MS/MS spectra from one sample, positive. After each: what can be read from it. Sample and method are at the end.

add_spectrum(spectrumId="S1", precursorMz=291.1589, charge="1+", mz=np.array([95.085, 99.044, 107.085, 109.065, 121.065, 123.044, 123.080, 124.084, 133.065, 135.080, 139.039, 145.101, 163.112, 195.065, 205.122, 249.146, 273.185, 291.158]), rel=np.array([156, 96, 52, 77, 49, 64, 1000, 54, 50, 68, 144, 58, 74, 97, 57, 56, 81, 621]), assignment=["C7H11+", "C5H7O2+", "C8H11+", "C7H9O+", "C8H9O+", "C7H7O2+", "C8H11O+", "", "C9H9O+", "C9H11O+", "C7H7O3+", "C11H13+", "C11H15O+", "C10H11O4+ (C7H12 lost)", "C13H17O2+ (C4H6O2 lost)", "", "", "precursor"])
Annotation: Ion formula C17H23O4+; adduct and structure open. (p = 0.99). Retention time: 3.9 min.

add_spectrum(spectrumId="S2", precursorMz=269.1749, charge="1+", mz=np.array([69.034, 81.070, 95.085, 99.044, 107.086, 109.101, 123.080, 123.117, 129.055, 133.101, 161.132, 173.132, 183.102, 219.138, 233.154, 237.148, 251.164, 269.175]), rel=np.array([222, 432, 272, 219, 231, 205, 328, 1000, 459, 271, 239, 266, 794, 220, 518, 263, 495, 515]), assignment=["C4H5O+", "C6H9+", "C7H11+", "C5H7O2+", "C8H11+", "C8H13+", "C8H11O+", "C9H15+", "C6H9O3+", "C10H13+", "C12H17+", "C13H17+ (C2H8O4 lost)", "C10H15O3+ (C5H10O lost)", "C14H19O2+ (CH6O2 lost)", "C15H21O2+ (2 H2O lost)", "C14H21O3+ (CH4O lost)", "C15H23O3+ (H2O lost)", "precursor"])
Annotation: Ion formula C15H25O4+; adduct and structure open. (p = 0.97). Retention time: 3.9 min.

add_spectrum(spectrumId="S3", precursorMz=256.2271, charge="1+", mz=np.array([57.070, 71.049, 72.081, 81.070, 83.085, 84.081, 85.065, 95.085, 107.085, 109.101, 111.080, 144.102, 169.086, 170.089, 217.117, 226.122, 235.127, 256.227]), rel=np.array([16, 20, 19, 27, 15, 85, 15, 22, 19, 18, 18, 190, 27, 17, 18, 26, 36, 1000]), assignment=["C4H9+", "C4H7O+", "C4H10N+", "C6H9+", "C6H11+", "C5H10N+", "C5H9O+", "C7H11+", "C8H11+", "C8H13+", "C7H11O+", "C7H14NO2+", "", "", "", "", "", "precursor"])
Annotation: Ion formula C15H30NO2+; adduct and structure open. (p = 0.94). Retention time: 4.0 min.

add_spectrum(spectrumId="S4", precursorMz=220.2060, charge="1+", mz=np.array([58.065, 91.054, 92.058, 128.143, 129.146, 220.206]), rel=np.array([56, 356, 13, 192, 7, 1000]), assignment=["C3H8N+", "C7H7+", "", "C8H18N+ (C7H8 lost)", "", "precursor"])
Annotation: Ion formula C15H26N+; adduct and structure open. Class: Benzene and substituted derivatives. (p = 1.00). Retention time: 4.0 min.

add_spectrum(spectrumId="S5", precursorMz=246.2428, charge="1+", mz=np.array([55.054, 58.065, 59.069, 62.060, 69.070, 83.085, 95.086, 97.101, 124.087, 200.201, 210.221, 228.232, 229.235, 246.242]), rel=np.array([8, 169, 5, 31, 16, 14, 5, 10, 18, 6, 8, 164, 15, 1000]), assignment=["C4H7+", "C3H8N+", "", "C2H8NO+", "C5H9+", "C6H11+", "", "C7H13+", "", "", "C14H28N+ (2 H2O lost)", "C14H30NO+ (H2O lost)", "", "precursor"])
Annotation: Ion C14H32NO2+, likely [M+H]+ of C14H31NO2; structure open. (p = 0.76). Retention time: 4.0 min.
Possible structures for C14H31NO2 [M+H]+ (probability): 2-hydroxy-N,N-dimethyldodecan-1-amine oxide, CCCCCCCCCCC(O)C[N+](C)(C)[O-] (0.21) | something else (0.79)

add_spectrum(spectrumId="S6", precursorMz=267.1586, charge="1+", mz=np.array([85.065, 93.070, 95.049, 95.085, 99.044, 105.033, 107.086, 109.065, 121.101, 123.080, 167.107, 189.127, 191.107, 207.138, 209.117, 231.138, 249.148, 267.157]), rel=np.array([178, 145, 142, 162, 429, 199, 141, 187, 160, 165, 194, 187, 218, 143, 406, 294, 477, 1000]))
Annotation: Not annotated. Retention time: 4.0 min.

add_spectrum(spectrumId="S7", precursorMz=302.1860, charge="1+", mz=np.array([67.054, 69.070, 71.049, 83.085, 94.065, 95.060, 109.101, 127.112, 137.060, 158.190, 164.143, 174.185, 176.118, 176.143, 188.118, 258.196, 259.199, 302.186]), rel=np.array([125, 98, 450, 37, 42, 153, 166, 254, 68, 378, 70, 93, 135, 90, 188, 1000, 108, 254]), assignment=["C5H7+", "C5H9+", "C4H7O+", "", "C6H8N+", "C5H7N2+", "C8H13+", "C8H15O+", "C8H9O2+", "", "C11H18N+", "", "C10H14N3+", "C12H18N+", "C11H14N3+", "C16H24N3+ (CO2 lost)", "", "precursor"])
Annotation: C17H24N3O2+ fits the precursor and fragments; [M+H]+ of C17H23N3O2. Structure not assigned. Retention time: 4.0 min.

add_spectrum(spectrumId="S8", precursorMz=306.2425, charge="1+", mz=np.array([58.065, 91.054, 92.057, 107.049, 121.065, 131.049, 133.065, 147.080, 159.080, 173.096, 187.112, 189.127, 213.127, 214.180, 215.183, 306.242]), rel=np.array([88, 323, 15, 160, 10, 129, 47, 29, 37, 66, 60, 13, 35, 206, 17, 1000]), assignment=["C3H8N+", "C7H7+", "", "C7H7O+", "", "C9H7O+", "C9H9O+", "C10H11O+", "C11H11O+", "", "", "C13H17O+", "", "C12H24NO2+ (C7H8 lost)", "", "precursor"])
Annotation: Ion C19H32NO2+, likely [M]+ of C19H32NO2; structure open. (p = 0.93). Retention time: 4.0 min.
Possible structures for C19H32NO2 [M]+ (probability): C[N+](C)(CCCCCCCCCC(=O)O)Cc1ccccc1 (in silico) (0.14) | something else (0.86)

add_spectrum(spectrumId="S9", precursorMz=332.2582, charge="1+", mz=np.array([58.065, 81.070, 91.054, 92.057, 127.075, 131.049, 137.060, 167.070, 197.154, 240.196, 241.199, 332.258]), rel=np.array([81, 9, 349, 13, 72, 9, 8, 7, 38, 251, 21, 1000]), assignment=["C3H8N+", "", "C7H7+", "", "C7H11O2+", "", "", "", "C12H21O2+", "C14H26NO2+ (C7H8 lost)", "", "precursor"])
Annotation: Ion formula C21H34NO2+; adduct and structure open. Class: Benzene and substituted derivatives. (p = 1.00). Retention time: 4.0 min.

add_spectrum(spectrumId="S10", precursorMz=433.2217, charge="1+", mz=np.array([81.033, 107.049, 121.065, 131.049, 133.065, 147.080, 159.080, 173.060, 173.096, 181.050, 187.112, 189.127, 203.070, 213.127, 307.169, 308.172, 349.179, 361.179]), rel=np.array([71, 1000, 76, 460, 192, 188, 110, 84, 225, 89, 360, 121, 109, 148, 551, 76, 134, 160]), assignment=["", "C7H7O+", "C8H9O+", "C9H7O+", "C9H9O+", "C10H11O+", "C11H11O+", "C11H9O2+", "C12H13O+", "", "C13H15O+", "C13H17O+", "C12H11O3+", "C15H17O+", "C21H23O2+", "", "C23H25O3+ (CH8O4 lost)", ""])
Annotation: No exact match. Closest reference: 2-[1,7-bis(4-hydroxyphenyl)heptan-3-yloxy]-6-(hydroxymethyl)oxane-3,4,5-triol, OCC1OC(OC(CCCCc2ccc(O)cc2)CCc2ccc(O)cc2)C(O)C(O)C1O ([M+H]+ 463.2326), shifted by -30.0106 (-CH2O). (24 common, 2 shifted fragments) Formula C24H32O7, [M+H]+. The formula is firmer than the structure. Retention time: 4.0 min.

add_spectrum(spectrumId="S11", precursorMz=551.2487, charge="1+", mz=np.array([107.085, 133.101, 135.080, 137.096, 149.132, 155.070, 181.049, 182.053, 191.143, 199.060, 325.091, 343.102]), rel=np.array([34, 248, 23, 130, 27, 38, 1000, 51, 153, 87, 50, 65]), assignment=["", "C10H13+", "", "C9H13O+", "", "", "C9H9O4+", "", "C13H19O+", "C9H11O5+", "C15H17O8+", "C15H19O9+"])
Annotation: Ion C28H39O11+, likely [M+H]+ of C28H38O11; structure open. Class: Tannins. (p = 0.97). Retention time: 4.0 min.
Possible structures for C28H38O11 [M+H]+ (probability): COc1cc(C(=O)OCC2OC(OC(C)C=CC3C(C)=CC(=O)CC3(C)C)C(O)C(O)C2O)cc(OC)c1O (in silico) (0.22) | something else (0.78)

add_spectrum(spectrumId="S12", precursorMz=290.2475, charge="1+", mz=np.array([58.065, 91.054, 92.057, 99.044, 123.080, 139.039, 147.117, 171.138, 198.185, 199.189, 245.117, 273.184, 290.247]), rel=np.array([100, 329, 13, 10, 7, 7, 11, 22, 238, 18, 13, 10, 1000]), assignment=["C3H8N+", "C7H7+", "", "", "", "", "", "", "C12H24NO+ (C7H8 lost)", "", "", "", "precursor"])
Annotation: Ion C19H32NO+, likely [M]+ of C19H32NO; structure open. (p = 0.90). Retention time: 4.1 min.
Possible structures for C19H32NO [M]+ (probability): CC(=O)CCCCCCCC[N+](C)(C)Cc1ccccc1 (in silico) (0.20) | something else (0.80)

add_spectrum(spectrumId="S13", precursorMz=361.1801, charge="1+", mz=np.array([59.049, 81.033, 91.054, 107.049, 121.065, 125.096, 133.065, 147.080, 157.065, 167.070, 181.049, 185.060, 187.075, 187.112, 213.091, 227.107, 267.138, 361.179]), rel=np.array([146, 259, 167, 1000, 174, 142, 216, 202, 165, 243, 385, 464, 169, 389, 208, 310, 145, 917]), assignment=["C3H7O+", "C5H5O+", "C7H7+", "C7H7O+", "C8H9O+", "C8H13O+", "C9H9O+", "C10H11O+", "C11H9O+", "C9H11O3+", "", "C12H9O2+", "C12H11O2+", "C13H15O+", "C14H13O2+", "C15H15O2+", "C18H19O2+ (C6H6O lost)", "precursor"])
Annotation: Ion formula C24H25O3+; adduct and structure open. This ion alone may not settle the call. (p = 0.94) Co-elutes with S10, which gives this ion as a fragment: possibly formed in the source. Retention time: 4.1 min.

add_spectrum(spectrumId="S14", precursorMz=379.1902, charge="1+", mz=np.array([59.049, 81.033, 91.054, 99.044, 107.049, 121.065, 133.065, 145.065, 147.080, 157.065, 173.060, 185.060, 185.096, 187.112, 203.070, 319.170, 349.180, 361.179]), rel=np.array([738, 208, 359, 107, 1000, 110, 197, 135, 210, 122, 337, 124, 124, 337, 345, 149, 379, 599]), assignment=["C3H7O+", "C5H5O+", "C7H7+", "C5H7O2+", "C7H7O+", "C8H9O+", "C9H9O+", "C10H9O+", "C10H11O+", "C11H9O+", "C11H9O2+", "C12H9O2+", "C13H13O+", "C13H15O+", "C12H11O3+", "C22H23O2+ (C2H4O2 lost)", "C23H25O3+ (CH2O lost)", "C24H25O3+ (H2O lost)"])
Annotation: Ion formula C24H27O4+; adduct and structure open. (p = 0.99). Retention time: 4.1 min.

add_spectrum(spectrumId="S15", precursorMz=445.2212, charge="1+", mz=np.array([85.028, 89.060, 95.049, 99.044, 107.049, 109.065, 123.044, 125.096, 131.049, 133.086, 147.044, 165.054, 173.060, 187.112, 275.128, 349.179, 364.321, 427.173]), rel=np.array([252, 386, 192, 276, 951, 184, 1000, 311, 241, 240, 299, 422, 290, 239, 761, 323, 201, 366]), assignment=["C4H5O2+", "", "C6H7O+", "C5H7O2+", "C7H7O+", "C7H9O+", "C7H7O2+", "C8H13O+", "C9H7O+", "", "C9H7O2+", "C9H9O3+", "C11H9O2+", "C13H15O+", "C16H19O4+", "C23H25O3+ (C2H8O4 lost)", "", ""])
Annotation: Ion formula C25H33O7+; adduct and structure open. (p = 0.99). Retention time: 4.1 min.

add_spectrum(spectrumId="S16", precursorMz=217.1222, charge="1+", mz=np.array([55.055, 69.070, 83.086, 95.086, 97.101, 107.086, 121.028, 123.080, 124.084, 125.096, 157.101, 159.117, 171.117, 176.972, 198.222, 199.112, 199.148, 217.123]), rel=np.array([25, 25, 28, 80, 46, 35, 270, 1000, 40, 33, 28, 51, 25, 46, 25, 33, 37, 551]), assignment=["", "", "", "C7H11+", "C7H13+", "", "C7H5O2+ (C7H12 lost)", "C8H11O+ (C6H6O lost)", "", "", "", "C12H15+ (C2H2O2 lost)", "", "", "", "", "", "precursor"])
Annotation: Ion formula C14H17O2+; adduct and structure open. (p = 1.00). Retention time: 4.1 min.

add_spectrum(spectrumId="S17", precursorMz=348.2532, charge="1+", mz=np.array([55.055, 58.065, 59.049, 83.049, 84.081, 91.054, 97.065, 99.044, 107.085, 125.096, 136.112, 153.127, 167.107, 167.143, 195.138, 213.148, 256.191, 348.253]), rel=np.array([21, 32, 53, 48, 32, 350, 21, 24, 21, 45, 61, 77, 27, 198, 241, 240, 76, 1000]), assignment=["C4H7+", "C3H8N+", "C3H7O+", "C5H7O+", "C5H10N+", "C7H7+", "C6H9O+", "C5H7O2+", "C8H11+", "C8H13O+", "C9H14N+", "C10H17O+", "C10H15O2+", "C11H19O+", "C12H19O2+", "C12H21O3+", "C14H26NO3+ (C7H8 lost)", "precursor"])
Annotation: Ion formula C21H34NO3+; adduct and structure open. (p = 0.99). Retention time: 4.2 min.

add_spectrum(spectrumId="S18", precursorMz=284.2582, charge="1+", mz=np.array([58.065, 81.070, 85.028, 85.065, 99.044, 109.065, 127.075, 158.190, 172.133, 253.086, 284.258]), rel=np.array([9, 16, 26, 6, 6, 9, 106, 23, 30, 13, 1000]), assignment=["C3H8N+", "C6H9+", "C4H5O2+", "C5H9O+", "C5H7O2+", "C7H9O+", "C7H11O2+", "C10H24N+", "C9H18NO2+", "", "precursor"])
Annotation: Ion formula C17H34NO2+; adduct and structure open. (p = 0.96). Retention time: 4.2 min.

add_spectrum(spectrumId="S19", precursorMz=360.2903, charge="1+", mz=np.array([58.065, 81.070, 91.054, 92.058, 95.086, 99.044, 107.085, 109.101, 125.096, 167.070, 179.070, 181.050, 207.065, 241.180, 268.227, 269.230, 329.102, 360.289]), rel=np.array([104, 10, 312, 14, 16, 9, 8, 10, 9, 28, 12, 14, 12, 50, 251, 28, 25, 1000]), assignment=["C3H8N+", "", "C7H7+", "", "C7H11+", "", "", "", "", "", "", "", "", "", "C16H30NO2+ (C7H8 lost)", "", "", "precursor"])
Annotation: Ion formula C23H38NO2+; adduct and structure open. Class: Benzene and substituted derivatives. (p = 1.00). Retention time: 4.3 min.

add_spectrum(spectrumId="S20", precursorMz=320.2583, charge="1+", mz=np.array([58.065, 91.054, 92.057, 228.196, 229.199, 320.258]), rel=np.array([120, 419, 16, 237, 18, 1000]), assignment=["C3H8N+", "C7H7+", "", "C13H26NO2+ (C7H8 lost)", "", "precursor"])
Annotation: Ion C20H34NO2+, likely [M]+ of C20H34NO2; structure open. Class: Benzene and substituted derivatives. (p = 0.94). Retention time: 4.3 min.
Possible structures for C20H34NO2 [M]+ (probability): C[N+](C)(CCCCCCCCCCC(=O)O)Cc1ccccc1 (in silico) (0.17) | something else (0.83)

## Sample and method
Source given for the study: built environment
Instrument: Q Exactive
Extract: 50% ethanol
Material: metal surface swab
Surface location: garbage_can
Setting: research building
Method: C18 positive ESI Q Exactive Plus
Data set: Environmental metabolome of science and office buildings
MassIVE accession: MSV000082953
